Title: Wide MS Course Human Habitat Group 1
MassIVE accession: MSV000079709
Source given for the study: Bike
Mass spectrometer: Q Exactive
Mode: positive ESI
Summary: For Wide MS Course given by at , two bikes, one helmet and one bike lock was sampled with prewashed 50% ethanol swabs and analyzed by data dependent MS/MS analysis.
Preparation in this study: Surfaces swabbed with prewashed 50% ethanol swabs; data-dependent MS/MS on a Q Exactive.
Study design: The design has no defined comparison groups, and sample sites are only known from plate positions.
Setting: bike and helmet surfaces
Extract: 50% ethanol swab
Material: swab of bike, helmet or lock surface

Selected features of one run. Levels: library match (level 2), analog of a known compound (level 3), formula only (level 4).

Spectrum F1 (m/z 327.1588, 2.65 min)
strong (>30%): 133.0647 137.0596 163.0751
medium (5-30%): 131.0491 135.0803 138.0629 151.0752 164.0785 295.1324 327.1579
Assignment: The ion is C20H23O4+.
Fragment ions: 131.0491: C9H7O+ (loss of C11H16O3) | 133.0647: C9H9O+ (loss of C11H14O3) | 137.0596: C8H9O2+ (loss of C12H14O2) | 151.0752: C9H11O2+ (loss of C11H12O2) | 163.0751: C10H11O2+ (loss of C10H12O2) | 295.1324: C19H19O3+ (loss of CH4O) | 327.1579: precursor

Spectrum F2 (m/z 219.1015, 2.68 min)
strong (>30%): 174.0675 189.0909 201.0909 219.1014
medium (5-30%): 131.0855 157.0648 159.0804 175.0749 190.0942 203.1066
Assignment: The ion is C13H15O3+.
Fragment ions: 131.0855: C10H11+ (loss of C3H4O3) | 157.0648: C11H9O+ (loss of C2H6O2) | 159.0804: C11H11O+ (loss of C2H4O2) | 174.0675: C11H10O2+• | 175.0749: C11H11O2+ (loss of C2H4O) | 189.0909: C12H13O2+ (loss of CH2O) | 201.0909: C13H13O2+ (loss of H2O) | 219.1014: precursor

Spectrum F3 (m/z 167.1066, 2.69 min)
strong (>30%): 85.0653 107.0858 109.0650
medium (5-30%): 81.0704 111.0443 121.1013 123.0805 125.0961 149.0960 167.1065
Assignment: The ion is C10H15O2+.
Fragment ions: 81.0704: C6H9+ (loss of C4H6O2) | 85.0653: C5H9O+ (loss of C5H6O) | 107.0858: C8H11+ (loss of C2H4O2) | 109.0650: C7H9O+ (loss of C3H6O) | 111.0443: C6H7O2+ (loss of C4H8) | 149.0960: C10H13O+ (loss of H2O) | 167.1065: precursor

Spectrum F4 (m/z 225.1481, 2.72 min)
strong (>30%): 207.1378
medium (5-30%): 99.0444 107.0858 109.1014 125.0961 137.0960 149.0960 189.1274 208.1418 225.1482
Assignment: Ion C13H21O3+, likely [M+H]+ of C13H20O3; structure open.
Fragment ions: 99.0444: C5H7O2+ (loss of C8H14O) | 107.0858: C8H11+ (loss of C5H10O3) | 109.1014: C8H13+ (loss of C5H8O3) | 137.0960: C9H13O+ (loss of C4H8O2) | 149.0960: C10H13O+ (loss of C3H8O2) | 189.1274: C13H17O+ (loss of 2 H2O) | 207.1378: C13H19O2+ (loss of H2O) | 225.1482: precursor

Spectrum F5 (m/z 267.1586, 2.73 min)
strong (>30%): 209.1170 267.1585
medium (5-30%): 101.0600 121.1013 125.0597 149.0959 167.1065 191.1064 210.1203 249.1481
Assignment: The ion is C15H23O4+.
Fragment ions: 101.0600: C5H9O2+ (loss of C10H14O2) | 125.0597: C7H9O2+ (loss of C8H14O2) | 149.0959: C10H13O+ (loss of C5H10O3) | 167.1065: C10H15O2+ (loss of C5H8O2) | 191.1064: C12H15O2+ (loss of C3H8O2) | 209.1170: C12H17O3+ (loss of C3H6O) | 249.1481: C15H21O3+ (loss of H2O) | 267.1585: precursor

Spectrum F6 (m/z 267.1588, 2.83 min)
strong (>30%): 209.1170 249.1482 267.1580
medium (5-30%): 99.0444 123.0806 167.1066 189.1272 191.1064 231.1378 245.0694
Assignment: The ion is C15H23O4+.
Fragment ions: 99.0444: C5H7O2+ (loss of C10H16O2) | 167.1066: C10H15O2+ (loss of C5H8O2) | 189.1272: C13H17O+ (loss of C2H6O3) | 191.1064: C12H15O2+ (loss of C3H8O2) | 209.1170: C12H17O3+ (loss of C3H6O) | 231.1378: C15H19O2+ (loss of 2 H2O) | 249.1482: C15H21O3+ (loss of H2O) | 267.1580: precursor

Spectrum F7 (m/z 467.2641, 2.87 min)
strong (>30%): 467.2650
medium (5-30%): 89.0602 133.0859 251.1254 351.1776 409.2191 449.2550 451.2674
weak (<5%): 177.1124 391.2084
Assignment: Formula only (level 4): ion C25H39O8+; adduct uncertain.
Fragment ions: 89.0602: C4H9O2+ | 133.0859: C6H13O3+ | 177.1124: C8H17O4+ | 449.2550: C25H37O7+ (loss of H2O) | 467.2650: precursor

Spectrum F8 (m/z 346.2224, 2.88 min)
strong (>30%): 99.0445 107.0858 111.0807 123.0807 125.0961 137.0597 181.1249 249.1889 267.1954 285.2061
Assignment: Ion C17H32NO6+, likely [M+NH4]+ of C17H28O6; structure open.
Fragment ions: 99.0445: C5H7O2+ | 107.0858: C8H11+ | 111.0807: C7H11O+ | 137.0597: C8H9O2+ | 267.1954: C16H27O3+ (loss of CH5NO3) | 285.2061: C16H29O4+ (loss of CH3NO2)

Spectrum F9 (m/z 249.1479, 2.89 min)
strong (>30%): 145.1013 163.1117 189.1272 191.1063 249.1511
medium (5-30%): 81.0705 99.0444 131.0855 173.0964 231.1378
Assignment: Not annotated.

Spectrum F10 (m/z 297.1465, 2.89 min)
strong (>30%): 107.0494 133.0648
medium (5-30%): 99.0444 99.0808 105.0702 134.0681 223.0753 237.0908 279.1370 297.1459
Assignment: The ion is C19H21O3+.
Fragment ions: 99.0444: C5H7O2+ (loss of C14H14O) | 99.0808: C6H11O+ (loss of C13H10O2) | 105.0702: C8H9+ (loss of C11H12O3) | 107.0494: C7H7O+ (loss of C12H14O2) | 133.0648: C9H9O+ (loss of C10H12O2) | 223.0753: C15H11O2+ (loss of C4H10O) | 237.0908: C16H13O2+ (loss of C3H8O) | 279.1370: C19H19O2+ (loss of H2O) | 297.1459: precursor

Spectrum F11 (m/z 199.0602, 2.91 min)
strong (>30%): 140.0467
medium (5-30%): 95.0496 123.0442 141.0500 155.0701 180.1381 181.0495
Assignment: Level 2: Syringic acid | C9H10O5 | [M+H]+ | COc1cc(C(=O)O)cc(OC)c1O.
Fragment ions: 95.0496: C6H7O+ (loss of C3H4O4) | 123.0442: C7H7O2+ (loss of C2H4O3) | 140.0467: C7H8O3+• | 155.0701: C8H11O3+ (loss of CO2) | 181.0495: C9H9O4+ (loss of H2O)

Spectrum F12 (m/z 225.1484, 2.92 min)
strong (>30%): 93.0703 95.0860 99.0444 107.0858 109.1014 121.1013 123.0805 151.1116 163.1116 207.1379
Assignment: Ion C13H21O3+, likely [M+H]+ of C13H20O3; structure open.
Fragment ions: 93.0703: C7H9+ (loss of C6H12O3) | 95.0860: C7H11+ (loss of C6H10O3) | 99.0444: C5H7O2+ (loss of C8H14O) | 107.0858: C8H11+ (loss of C5H10O3) | 109.1014: C8H13+ (loss of C5H8O3) | 151.1116: C10H15O+ (loss of C3H6O2) | 163.1116: C11H15O+ (loss of C2H6O2) | 207.1379: C13H19O2+ (loss of H2O)

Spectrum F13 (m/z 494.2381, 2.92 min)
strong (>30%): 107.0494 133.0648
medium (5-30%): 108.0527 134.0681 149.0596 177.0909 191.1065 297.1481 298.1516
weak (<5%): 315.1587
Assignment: C25H32O9, seen as [M+NH4]+. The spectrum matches 1,7-bis(4-hydroxyphenyl)-5-[(2R,3R,4S,5S,6R)-3,4,5-trihydroxy-6-(hydroxymethyl)oxan-2-yl]oxyheptan-3-one, O=C(CCc1ccc(O)cc1)CC(CCc1ccc(O)cc1)OC1OC(CO)C(O)C(O)C1O (MSI level 2). Stereochemistry is not determined.
Fragment ions: 107.0494: C7H7O+ | 133.0648: C9H9O+ | 149.0596: C9H9O2+ | 177.0909: C11H13O2+ | 191.1065: C12H15O2+ | 297.1481: C19H21O3+ (loss of C6H15NO6) | 315.1587: C19H23O4+ (loss of C6H13NO5)

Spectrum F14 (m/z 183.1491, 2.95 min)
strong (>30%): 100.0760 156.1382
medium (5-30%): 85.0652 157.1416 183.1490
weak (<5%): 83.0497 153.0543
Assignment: The ion is C10H19N2O+.
Fragment ions: 83.0497: C5H7O+ (loss of C5H12N2) | 85.0652: C5H9O+ (loss of C5H10N2) | 100.0760: C5H10NO+ (loss of C5H9N) | 156.1382: C9H18NO+ (loss of HCN) | 183.1490: precursor

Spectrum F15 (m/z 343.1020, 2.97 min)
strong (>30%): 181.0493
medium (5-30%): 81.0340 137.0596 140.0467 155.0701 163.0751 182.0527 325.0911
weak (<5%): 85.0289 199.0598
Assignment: The ion is C15H19O9+.
Fragment ions: 81.0340: C5H5O+ | 137.0596: C8H9O2+ | 155.0701: C8H11O3+ (loss of C7H8O6) | 163.0751: C10H11O2+ (loss of C5H8O7) | 181.0493: C9H9O4+ (loss of C6H10O5) | 199.0598: C9H11O5+ (loss of C6H8O4) | 325.0911: C15H17O8+ (loss of H2O)

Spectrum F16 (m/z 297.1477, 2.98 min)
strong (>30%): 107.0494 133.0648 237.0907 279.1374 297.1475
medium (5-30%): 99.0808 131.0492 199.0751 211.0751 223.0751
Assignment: Ion C19H21O3+, likely [M+H]+ of C19H20O3; structure open.
Fragment ions: 99.0808: C6H11O+ (loss of C13H10O2) | 107.0494: C7H7O+ (loss of C12H14O2) | 131.0492: C9H7O+ (loss of C10H14O2) | 133.0648: C9H9O+ (loss of C10H12O2) | 199.0751: C13H11O2+ (loss of C6H10O) | 211.0751: C14H11O2+ (loss of C5H10O) | 223.0751: C15H11O2+ (loss of C4H10O) | 237.0907: C16H13O2+ (loss of C3H8O) | 279.1374: C19H19O2+ (loss of H2O) | 297.1475: precursor

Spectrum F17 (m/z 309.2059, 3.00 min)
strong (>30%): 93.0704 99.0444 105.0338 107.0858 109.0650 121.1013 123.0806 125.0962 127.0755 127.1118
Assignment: The ion is C18H29O4+.
Fragment ions: 93.0704: C7H9+ | 99.0444: C5H7O2+ | 105.0338: C7H5O+ | 107.0858: C8H11+ | 109.0650: C7H9O+ | 127.0755: C7H11O2+ (loss of C11H18O2) | 127.1118: C8H15O+ (loss of C10H14O3)

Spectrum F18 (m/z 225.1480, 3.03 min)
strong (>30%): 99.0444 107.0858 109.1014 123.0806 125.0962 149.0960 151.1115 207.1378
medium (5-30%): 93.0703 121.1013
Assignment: Ion C13H21O3+, likely [M+H]+ of C13H20O3; structure open.
Fragment ions: 93.0703: C7H9+ (loss of C6H12O3) | 99.0444: C5H7O2+ (loss of C8H14O) | 107.0858: C8H11+ (loss of C5H10O3) | 109.1014: C8H13+ (loss of C5H8O3) | 149.0960: C10H13O+ (loss of C3H8O2) | 151.1115: C10H15O+ (loss of C3H6O2) | 207.1378: C13H19O2+ (loss of H2O)

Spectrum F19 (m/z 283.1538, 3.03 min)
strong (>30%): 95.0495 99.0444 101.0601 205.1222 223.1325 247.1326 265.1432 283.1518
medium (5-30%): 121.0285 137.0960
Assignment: Ion C15H23O5+, likely [M+H]+ of C15H22O5; structure open.
Candidates for C15H22O5 [M+H]+, with the chance of each: artemisinin, CC1CCC2C(C)C(=O)OC3OC4(C)CCC1C32OO4 (11%) | CC(C=CC1(O)C2(C)COC1(C)CC(O)C2)=CC(=O)O (8%) | CC1CCC2C3(COC4OC5(C)CCC1C42OO5)CO3 (4%) | Merulin C, (rel)-, CC1(C)C=CC(=O)C2(C)OOC3CC12CCC3(O)CO (4%) | none of these (73%)
Fragment ions: 95.0495: C6H7O+ (loss of C9H16O4) | 99.0444: C5H7O2+ (loss of C10H16O3) | 101.0601: C5H9O2+ (loss of C10H14O3) | 121.0285: C7H5O2+ (loss of C8H18O3) | 137.0960: C9H13O+ (loss of C6H10O4) | 205.1222: C13H17O2+ (loss of C2H6O3) | 223.1325: C13H19O3+ (loss of C2H4O2) | 247.1326: C15H19O3+ (loss of 2 H2O) | 265.1432: C15H21O4+ (loss of H2O) | 283.1518: precursor

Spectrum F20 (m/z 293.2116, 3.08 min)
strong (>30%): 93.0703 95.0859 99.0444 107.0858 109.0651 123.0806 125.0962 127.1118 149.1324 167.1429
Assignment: The ion is C18H29O3+.
Fragment ions: 93.0703: C7H9+ | 95.0859: C7H11+ (loss of C11H18O3) | 99.0444: C5H7O2+ (loss of C13H22O) | 107.0858: C8H11+ (loss of C10H18O3) | 109.0651: C7H9O+ (loss of C11H20O2) | 127.1118: C8H15O+ (loss of C10H14O2) | 149.1324: C11H17+ (loss of C7H12O3) | 167.1429: C11H19O+ (loss of C7H10O2)

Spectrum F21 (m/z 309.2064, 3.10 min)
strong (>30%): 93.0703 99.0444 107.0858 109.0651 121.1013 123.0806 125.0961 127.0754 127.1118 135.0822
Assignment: The ion is C18H29O4+.
Fragment ions: 93.0703: C7H9+ | 99.0444: C5H7O2+ | 107.0858: C8H11+ | 109.0651: C7H9O+ | 127.0754: C7H11O2+ (loss of C11H18O2) | 127.1118: C8H15O+ (loss of C10H14O3)

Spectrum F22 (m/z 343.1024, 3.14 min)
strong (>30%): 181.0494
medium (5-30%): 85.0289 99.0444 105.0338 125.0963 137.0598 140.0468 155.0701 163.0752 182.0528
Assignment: The ion is C15H19O9+.
Fragment ions: 85.0289: C4H5O2+ | 99.0444: C5H7O2+ | 105.0338: C7H5O+ | 137.0598: C8H9O2+ | 155.0701: C8H11O3+ (loss of C7H8O6) | 163.0752: C10H11O2+ (loss of C5H8O7) | 181.0494: C9H9O4+ (loss of C6H10O5)

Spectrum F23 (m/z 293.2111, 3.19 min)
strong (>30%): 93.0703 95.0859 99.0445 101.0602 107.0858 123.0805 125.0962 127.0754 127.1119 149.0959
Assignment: The ion is C18H29O3+.
Fragment ions: 93.0703: C7H9+ | 95.0859: C7H11+ (loss of C11H18O3) | 99.0445: C5H7O2+ (loss of C13H22O) | 101.0602: C5H9O2+ (loss of C13H20O) | 107.0858: C8H11+ (loss of C10H18O3) | 127.0754: C7H11O2+ (loss of C11H18O) | 127.1119: C8H15O+ (loss of C10H14O2) | 149.0959: C10H13O+ (loss of C8H16O2)

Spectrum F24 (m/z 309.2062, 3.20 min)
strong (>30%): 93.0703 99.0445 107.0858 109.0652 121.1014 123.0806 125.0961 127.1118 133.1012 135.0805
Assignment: The ion is C18H29O4+.
Fragment ions: 93.0703: C7H9+ | 99.0445: C5H7O2+ | 107.0858: C8H11+ | 109.0652: C7H9O+ | 127.1118: C8H15O+ (loss of C10H14O3) | 133.1012: C10H13+ (loss of C8H16O4)

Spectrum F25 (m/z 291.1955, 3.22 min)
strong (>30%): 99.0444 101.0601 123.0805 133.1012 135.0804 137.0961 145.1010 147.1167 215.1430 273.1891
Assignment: Ion C18H27O3+, likely [M+H]+ of C18H26O3; structure open.
Fragment ions: 99.0444: C5H7O2+ (loss of C13H20O) | 101.0601: C5H9O2+ (loss of C13H18O) | 133.1012: C10H13+ (loss of C8H14O3) | 137.0961: C9H13O+ (loss of C9H14O2) | 145.1010: C11H13+ (loss of C7H14O3) | 147.1167: C11H15+ (loss of C7H12O3) | 215.1430: C15H19O+ (loss of C3H8O2)

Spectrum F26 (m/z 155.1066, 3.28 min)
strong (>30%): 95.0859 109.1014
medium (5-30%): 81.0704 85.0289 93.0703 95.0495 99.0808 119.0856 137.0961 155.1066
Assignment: The ion is C9H15O2+.
Fragment ions: 81.0704: C6H9+ (loss of C3H6O2) | 85.0289: C4H5O2+ (loss of C5H10) | 93.0703: C7H9+ (loss of C2H6O2) | 95.0495: C6H7O+ (loss of C3H8O) | 95.0859: C7H11+ (loss of C2H4O2) | 99.0808: C6H11O+ (loss of C3H4O) | 109.1014: C8H13+ (loss of CH2O2) | 119.0856: C9H11+ (loss of 2 H2O) | 137.0961: C9H13O+ (loss of H2O) | 155.1066: precursor

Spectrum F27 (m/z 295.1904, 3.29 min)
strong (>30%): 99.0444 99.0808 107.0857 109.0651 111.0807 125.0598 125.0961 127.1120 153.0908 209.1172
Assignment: Ion C17H27O4+, likely [M+H]+ of C17H26O4; structure open.
Fragment ions: 99.0444: C5H7O2+ (loss of C12H20O2) | 99.0808: C6H11O+ (loss of C11H16O3) | 107.0857: C8H11+ (loss of C9H16O4) | 109.0651: C7H9O+ (loss of C10H18O3) | 111.0807: C7H11O+ (loss of C10H16O3) | 125.0598: C7H9O2+ (loss of C10H18O2) | 127.1120: C8H15O+ (loss of C9H12O3) | 153.0908: C9H13O2+ (loss of C8H14O2) | 209.1172: C12H17O3+ (loss of C5H10O)

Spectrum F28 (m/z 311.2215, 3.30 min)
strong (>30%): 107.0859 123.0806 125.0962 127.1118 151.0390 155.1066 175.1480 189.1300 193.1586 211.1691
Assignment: The ion is C18H31O4+.
Fragment ions: 107.0859: C8H11+ | 127.1118: C8H15O+ (loss of C10H16O3) | 151.0390: C8H7O3+ (loss of C10H24O) | 155.1066: C9H15O2+ (loss of C9H16O2) | 175.1480: C13H19+ (loss of C5H12O4) | 193.1586: C13H21O+ (loss of C5H10O3) | 211.1691: C13H23O2+ (loss of C5H8O2)

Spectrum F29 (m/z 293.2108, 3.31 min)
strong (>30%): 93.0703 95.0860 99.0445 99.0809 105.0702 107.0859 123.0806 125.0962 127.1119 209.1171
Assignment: The ion is C18H29O3+.
Fragment ions: 93.0703: C7H9+ | 95.0860: C7H11+ (loss of C11H18O3) | 99.0445: C5H7O2+ (loss of C13H22O) | 99.0809: C6H11O+ (loss of C12H18O2) | 105.0702: C8H9+ (loss of C10H20O3) | 107.0859: C8H11+ (loss of C10H18O3) | 127.1119: C8H15O+ (loss of C10H14O2) | 209.1171: C12H17O3+ (loss of C6H12)

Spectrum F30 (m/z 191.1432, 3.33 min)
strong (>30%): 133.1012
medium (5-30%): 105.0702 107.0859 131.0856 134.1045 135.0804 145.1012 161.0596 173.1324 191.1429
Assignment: The ion is C13H19O+.
Fragment ions: 105.0702: C8H9+ (loss of C5H10O) | 107.0859: C8H11+ (loss of C5H8O) | 131.0856: C10H11+ (loss of C3H8O) | 133.1012: C10H13+ (loss of C3H6O) | 145.1012: C11H13+ (loss of C2H6O) | 173.1324: C13H17+ (loss of H2O) | 191.1429: precursor

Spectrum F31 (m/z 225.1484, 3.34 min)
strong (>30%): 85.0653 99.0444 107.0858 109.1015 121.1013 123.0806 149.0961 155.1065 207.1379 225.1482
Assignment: The ion is C13H21O3+.
Fragment ions: 85.0653: C5H9O+ (loss of C8H12O2) | 99.0444: C5H7O2+ (loss of C8H14O) | 107.0858: C8H11+ (loss of C5H10O3) | 109.1015: C8H13+ (loss of C5H8O3) | 149.0961: C10H13O+ (loss of C3H8O2) | 155.1065: C9H15O2+ (loss of C4H6O) | 207.1379: C13H19O2+ (loss of H2O) | 225.1482: precursor

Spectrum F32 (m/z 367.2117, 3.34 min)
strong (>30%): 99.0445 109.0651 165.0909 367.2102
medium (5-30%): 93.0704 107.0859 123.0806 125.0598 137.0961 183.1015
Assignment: Best ion formula, uncertain: C20H31O6+.
Fragment ions: 93.0704: C7H9+ | 99.0445: C5H7O2+ | 107.0859: C8H11+ | 109.0651: C7H9O+ | 125.0598: C7H9O2+ | 137.0961: C9H13O+ | 165.0909: C10H13O2+ | 183.1015: C10H15O3+ (loss of C10H16O3) | 367.2102: precursor

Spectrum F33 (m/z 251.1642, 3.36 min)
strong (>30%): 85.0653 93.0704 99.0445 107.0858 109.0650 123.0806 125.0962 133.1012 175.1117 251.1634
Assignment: The ion is C15H23O3+.
Fragment ions: 85.0653: C5H9O+ (loss of C10H14O2) | 93.0704: C7H9+ (loss of C8H14O3) | 99.0445: C5H7O2+ (loss of C10H16O) | 107.0858: C8H11+ (loss of C7H12O3) | 109.0650: C7H9O+ (loss of C8H14O2) | 133.1012: C10H13+ (loss of C5H10O3) | 175.1117: C12H15O+ (loss of C3H8O2) | 251.1634: precursor

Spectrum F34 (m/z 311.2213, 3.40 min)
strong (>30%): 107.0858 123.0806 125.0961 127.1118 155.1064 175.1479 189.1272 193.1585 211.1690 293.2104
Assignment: The ion is C18H31O4+.
Fragment ions: 107.0858: C8H11+ | 127.1118: C8H15O+ (loss of C10H16O3) | 155.1064: C9H15O2+ (loss of C9H16O2) | 175.1479: C13H19+ (loss of C5H12O4) | 193.1585: C13H21O+ (loss of C5H10O3) | 211.1690: C13H23O2+ (loss of C5H8O2) | 293.2104: C18H29O3+ (loss of H2O)

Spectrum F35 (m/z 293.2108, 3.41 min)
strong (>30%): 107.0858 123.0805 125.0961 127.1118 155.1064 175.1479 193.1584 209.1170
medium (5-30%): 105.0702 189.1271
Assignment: The ion is C18H29O3+.
Fragment ions: 105.0702: C8H9+ (loss of C10H20O3) | 107.0858: C8H11+ (loss of C10H18O3) | 127.1118: C8H15O+ (loss of C10H14O2) | 155.1064: C9H15O2+ (loss of C9H14O) | 175.1479: C13H19+ (loss of C5H10O3) | 189.1271: C13H17O+ (loss of C5H12O2) | 193.1584: C13H21O+ (loss of C5H8O2) | 209.1170: C12H17O3+ (loss of C6H12)

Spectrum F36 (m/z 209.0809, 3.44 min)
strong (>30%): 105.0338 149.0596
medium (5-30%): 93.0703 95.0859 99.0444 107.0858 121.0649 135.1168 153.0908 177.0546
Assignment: The ion is C11H13O4+.
Fragment ions: 93.0703: C7H9+ (loss of C4H4O4) | 95.0859: C7H11+ (loss of C4H2O4) | 99.0444: C5H7O2+ (loss of C6H6O2) | 105.0338: C7H5O+ (loss of C4H8O3) | 107.0858: C8H11+ (loss of C3H2O4) | 121.0649: C8H9O+ (loss of C3H4O3) | 149.0596: C9H9O2+ (loss of C2H4O2) | 153.0908: C9H13O2+ (loss of C2O2) | 177.0546: C10H9O3+ (loss of CH4O)

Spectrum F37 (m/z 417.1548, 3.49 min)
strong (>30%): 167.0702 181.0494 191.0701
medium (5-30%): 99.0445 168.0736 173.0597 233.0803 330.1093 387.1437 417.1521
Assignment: The ion is C22H25O8+.
Fragment ions: 99.0445: C5H7O2+ | 167.0702: C9H11O3+ | 173.0597: C11H9O2+ | 181.0494: C9H9O4+ | 191.0701: C11H11O3+ | 233.0803: C13H13O4+ (loss of C9H12O4) | 330.1093: C18H18O6+• | 387.1437: C21H23O7+ (loss of CH2O) | 417.1521: precursor

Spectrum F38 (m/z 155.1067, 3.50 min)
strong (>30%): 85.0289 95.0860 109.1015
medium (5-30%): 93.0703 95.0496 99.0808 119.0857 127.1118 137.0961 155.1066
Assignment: The ion is C9H15O2+.
Fragment ions: 85.0289: C4H5O2+ (loss of C5H10) | 93.0703: C7H9+ (loss of C2H6O2) | 95.0496: C6H7O+ (loss of C3H8O) | 95.0860: C7H11+ (loss of C2H4O2) | 99.0808: C6H11O+ (loss of C3H4O) | 109.1015: C8H13+ (loss of CH2O2) | 119.0857: C9H11+ (loss of 2 H2O) | 127.1118: C8H15O+ (loss of CO) | 137.0961: C9H13O+ (loss of H2O) | 155.1066: precursor
